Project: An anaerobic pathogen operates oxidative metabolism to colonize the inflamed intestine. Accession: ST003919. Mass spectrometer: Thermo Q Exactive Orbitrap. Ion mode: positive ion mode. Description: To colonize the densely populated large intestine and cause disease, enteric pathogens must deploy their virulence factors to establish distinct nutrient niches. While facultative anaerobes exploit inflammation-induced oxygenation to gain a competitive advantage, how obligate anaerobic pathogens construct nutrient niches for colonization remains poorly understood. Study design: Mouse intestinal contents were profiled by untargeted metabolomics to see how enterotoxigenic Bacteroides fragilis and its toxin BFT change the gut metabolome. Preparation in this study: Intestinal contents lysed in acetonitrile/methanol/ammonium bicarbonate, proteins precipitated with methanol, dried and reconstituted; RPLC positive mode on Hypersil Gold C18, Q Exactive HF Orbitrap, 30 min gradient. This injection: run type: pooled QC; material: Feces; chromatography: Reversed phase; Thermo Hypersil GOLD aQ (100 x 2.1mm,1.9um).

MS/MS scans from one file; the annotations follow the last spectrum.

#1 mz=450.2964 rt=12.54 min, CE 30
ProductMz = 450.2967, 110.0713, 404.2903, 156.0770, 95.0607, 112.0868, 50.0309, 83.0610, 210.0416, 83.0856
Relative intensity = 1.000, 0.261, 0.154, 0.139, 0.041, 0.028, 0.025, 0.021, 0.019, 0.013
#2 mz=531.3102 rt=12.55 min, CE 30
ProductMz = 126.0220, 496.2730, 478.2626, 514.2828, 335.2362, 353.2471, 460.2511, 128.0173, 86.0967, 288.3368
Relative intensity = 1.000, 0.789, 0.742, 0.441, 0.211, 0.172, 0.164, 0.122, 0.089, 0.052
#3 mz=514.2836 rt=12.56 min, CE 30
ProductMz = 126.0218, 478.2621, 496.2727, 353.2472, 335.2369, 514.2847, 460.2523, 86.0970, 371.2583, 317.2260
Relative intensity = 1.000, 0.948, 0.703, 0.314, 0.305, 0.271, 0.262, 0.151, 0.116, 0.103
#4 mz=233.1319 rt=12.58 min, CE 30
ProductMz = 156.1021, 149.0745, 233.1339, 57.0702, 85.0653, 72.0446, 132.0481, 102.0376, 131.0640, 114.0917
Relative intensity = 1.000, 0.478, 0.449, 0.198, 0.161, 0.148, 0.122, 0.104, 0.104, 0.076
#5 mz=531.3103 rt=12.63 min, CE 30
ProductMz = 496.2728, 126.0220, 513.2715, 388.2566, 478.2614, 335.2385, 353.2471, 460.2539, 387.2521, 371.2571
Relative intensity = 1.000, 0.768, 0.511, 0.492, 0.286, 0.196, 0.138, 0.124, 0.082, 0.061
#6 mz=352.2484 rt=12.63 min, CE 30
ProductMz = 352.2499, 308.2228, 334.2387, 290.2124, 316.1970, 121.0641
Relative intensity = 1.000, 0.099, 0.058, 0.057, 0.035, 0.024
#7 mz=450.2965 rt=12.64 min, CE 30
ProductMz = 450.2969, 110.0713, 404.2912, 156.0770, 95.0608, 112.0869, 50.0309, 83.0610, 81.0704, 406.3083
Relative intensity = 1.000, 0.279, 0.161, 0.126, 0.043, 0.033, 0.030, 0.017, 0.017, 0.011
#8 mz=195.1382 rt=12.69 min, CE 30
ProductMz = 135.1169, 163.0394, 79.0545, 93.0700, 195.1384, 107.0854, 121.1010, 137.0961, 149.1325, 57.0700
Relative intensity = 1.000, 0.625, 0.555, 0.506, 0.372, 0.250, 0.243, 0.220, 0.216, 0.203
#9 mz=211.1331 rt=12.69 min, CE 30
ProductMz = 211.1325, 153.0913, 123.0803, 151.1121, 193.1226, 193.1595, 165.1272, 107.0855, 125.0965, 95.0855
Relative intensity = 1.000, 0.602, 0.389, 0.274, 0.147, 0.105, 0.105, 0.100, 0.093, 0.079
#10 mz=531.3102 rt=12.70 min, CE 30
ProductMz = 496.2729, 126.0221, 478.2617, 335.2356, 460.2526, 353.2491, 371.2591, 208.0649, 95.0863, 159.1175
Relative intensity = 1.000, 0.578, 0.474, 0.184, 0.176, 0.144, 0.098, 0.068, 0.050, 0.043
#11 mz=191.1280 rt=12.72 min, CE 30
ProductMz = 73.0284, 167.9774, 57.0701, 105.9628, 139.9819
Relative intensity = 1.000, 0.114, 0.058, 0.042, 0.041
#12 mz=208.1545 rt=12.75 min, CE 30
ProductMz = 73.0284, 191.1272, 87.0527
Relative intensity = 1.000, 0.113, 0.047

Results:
1 (450.2964): C24H40N3O5+; most likely C24H39N3O5 as [M+H]+. No structure assigned.
Fragment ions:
83.0610 = C4H7N2+
83.0856 = C6H11+
95.0607 = C5H7N2+
110.0713 = C5H8N3+
112.0868 = C5H10N3+
156.0770 = C6H10N3O2+
404.2903 = C23H38N3O3+ loss of CH2O2
450.2967 = precursor
2 (531.3102): C26H47N2O7S+; most likely C26H43NO7S as [M+NH4]+. No structure assigned.
Fragment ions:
86.0967 = C5H12N+
126.0220 = C2H8NO3S+
128.0173 = C5H6NOS+
460.2511 = C26H38NO4S+ loss of H9NO3
478.2626 = C26H40NO5S+ loss of 2 H2O + NH3
496.2730 = C26H42NO6S+ loss of H2O + NH3
514.2828 = C26H44NO7S+ loss of NH3
Chance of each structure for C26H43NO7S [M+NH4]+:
CC(CCC(=O)NCCS(=O)(=O)O)C1CCC2C3C(=O)C(O)C4CC(O)CCC4(C)C3CCC12C (in silico), p=14%
7-oxo-taurodeoxycholate, CC(CCC(=O)NCCS(=O)(=O)O)C1CCC2C3C(=O)CC4CC(O)CCC4(C)C3CC(O)C12C, p=14%
not listed, p=72%
3 (514.2836): Composition C26H44NO7S+; not identified further. Possibly formed in the source. Possibly an in-source product of 2.
Fragment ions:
86.0970 = C5H12N+
126.0218 = C2H8NO3S+
317.2260 = C24H29+ loss of C2H15NO7S
335.2369 = C24H31O+ loss of C2H13NO6S
353.2472 = C24H33O2+ loss of C2H11NO5S
371.2583 = C24H35O3+ loss of C2H9NO4S
460.2523 = C26H38NO4S+ loss of 3 H2O
478.2621 = C26H40NO5S+ loss of 2 H2O
496.2727 = C26H42NO6S+ loss of H2O
514.2847 = precursor
4 (233.1319): C10H21N2O2S+; most likely C10H20N2O2S as [M+H]+. No structure assigned. Class: Carboxylic acids and derivatives.
Fragment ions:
57.0702 = C4H9+ loss of C6H12N2O2S
72.0446 = C3H6NO+ loss of C7H15NOS
85.0653 = C5H9O+ loss of C5H12N2OS
102.0376 = C4H8NS+ loss of C6H13NO2
114.0917 = C6H12NO+ loss of C4H9NOS
131.0640 = C5H11N2S+ loss of C5H10O2
132.0481 = C5H10NOS+ loss of C5H11NO
149.0745 = C5H13N2OS+ loss of C5H8O
156.1021 = C8H14NO2+ loss of C2H7NS
233.1339 = precursor
Chance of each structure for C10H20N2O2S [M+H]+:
CCC(C)C(=O)NCCC(=O)NCCS (in silico), p=15%
not listed, p=85%
5 (531.3103): C26H47N2O7S+; most likely C26H43NO7S as [M+NH4]+. No structure assigned.
Fragment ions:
126.0220 = C2H8NO3S+
387.2521 = C24H35O4+ loss of C2H12N2O3S
478.2614 = C26H40NO5S+ loss of 2 H2O + NH3
496.2728 = C26H42NO6S+ loss of H2O + NH3
Chance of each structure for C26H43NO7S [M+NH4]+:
7-oxo-taurodeoxycholate, CC(CCC(=O)NCCS(=O)(=O)O)C1CCC2C3C(=O)CC4CC(O)CCC4(C)C3CC(O)C12C, p=8%
CC(CCC(=O)NCCS(=O)(=O)O)C1CCC2C3C(=O)C(O)C4CC(O)CCC4(C)C3CCC12C (in silico), p=5%
not listed, p=87%
6 (352.2484): Composition C20H34NO4+; not identified further.
Fragment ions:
121.0641 = C8H9O+
290.2124 = C18H28NO2+ loss of C2H6O2
308.2228 = C18H30NO3+ loss of C2H4O
334.2387 = C20H32NO3+ loss of H2O
352.2499 = precursor
Chance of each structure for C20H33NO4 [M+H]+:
CCCC(=NOCC)C1=C(O)CC2(CCC(C(C)(C)C)CC2)OC1=O, p=14%
CCCCCCCCC1CCCc2c1c(=O)c(OC)c(CO)n2OC, p=3%
CCCCCC(O)C=CC1C(O)CC2N=C(CCCCC(=O)O)CC21, p=3%
not listed, p=80%
7 (450.2965): C24H40N3O5+; most likely C24H39N3O5 as [M+H]+. No structure assigned.
Fragment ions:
81.0704 = C6H9+
83.0610 = C4H7N2+
95.0608 = C5H7N2+
110.0713 = C5H8N3+
112.0869 = C5H10N3+
156.0770 = C6H10N3O2+
404.2912 = C23H38N3O3+ loss of CH2O2
450.2969 = precursor
8 (195.1382): Composition C12H19O2+; not identified further.
Fragment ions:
57.0700 = C4H9+ loss of C8H10O2
79.0545 = C6H7+ loss of C6H12O2
93.0700 = C7H9+ loss of C5H10O2
107.0854 = C8H11+ loss of C4H8O2
121.1010 = C9H13+ loss of C3H6O2
135.1169 = C10H15+ loss of C2H4O2
137.0961 = C9H13O+ loss of C3H6O
149.1325 = C11H17+ loss of CH2O2
195.1384 = precursor
9 (211.1331): C12H19O3+; most likely C12H18O3 as [M+H]+. No structure assigned.
Fragment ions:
95.0855 = C7H11+ loss of C5H8O3
107.0855 = C8H11+ loss of C4H8O3
123.0803 = C8H11O+ loss of C4H8O2
125.0965 = C8H13O+ loss of C4H6O2
151.1121 = C10H15O+ loss of C2H4O2
153.0913 = C9H13O2+ loss of C3H6O
165.1272 = C11H17O+ loss of CH2O2
193.1226 = C12H17O2+ loss of H2O
211.1325 = precursor
10 (531.3102): C26H47N2O7S+; most likely C26H43NO7S as [M+NH4]+. No structure assigned. Class: Steroids and steroid derivatives.
Fragment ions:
95.0863 = C7H11+
126.0221 = C2H8NO3S+
159.1175 = C12H15+
208.0649 = C7H14NO4S+
335.2356 = C16H35N2O3S+ loss of C10H12O4
371.2591 = C24H35O3+ loss of C2H12N2O4S
460.2526 = C26H38NO4S+ loss of H9NO3
478.2617 = C26H40NO5S+ loss of 2 H2O + NH3
496.2729 = C26H42NO6S+ loss of H2O + NH3
Chance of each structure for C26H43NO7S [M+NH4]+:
CC(CCC(=O)NCCS(=O)(=O)O)C1CCC2C3C(=O)C(O)C4CC(O)CCC4(C)C3CCC12C (in silico), p=14%
7-oxo-taurodeoxycholate, CC(CCC(=O)NCCS(=O)(=O)O)C1CCC2C3C(=O)CC4CC(O)CCC4(C)C3CC(O)C12C, p=14%
not listed, p=72%
11 (191.1280): C9H19O4+; most likely C9H18O4 as [M+H]+. No structure assigned.
Fragment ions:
57.0701 = C4H9+ loss of C5H10O4
73.0284 = C3H5O2+ loss of C6H14O2
Chance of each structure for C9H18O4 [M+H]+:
2-(2-butoxyethoxy)ethyl formate, CCCCOCCOCCOC=O, p=26%
not listed, p=74%
12 (208.1545): Composition C9H22NO4+; not identified further.
Fragment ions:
73.0284 = C3H5O2+ loss of C6H17NO2
191.1272 = C9H19O4+ loss of NH3
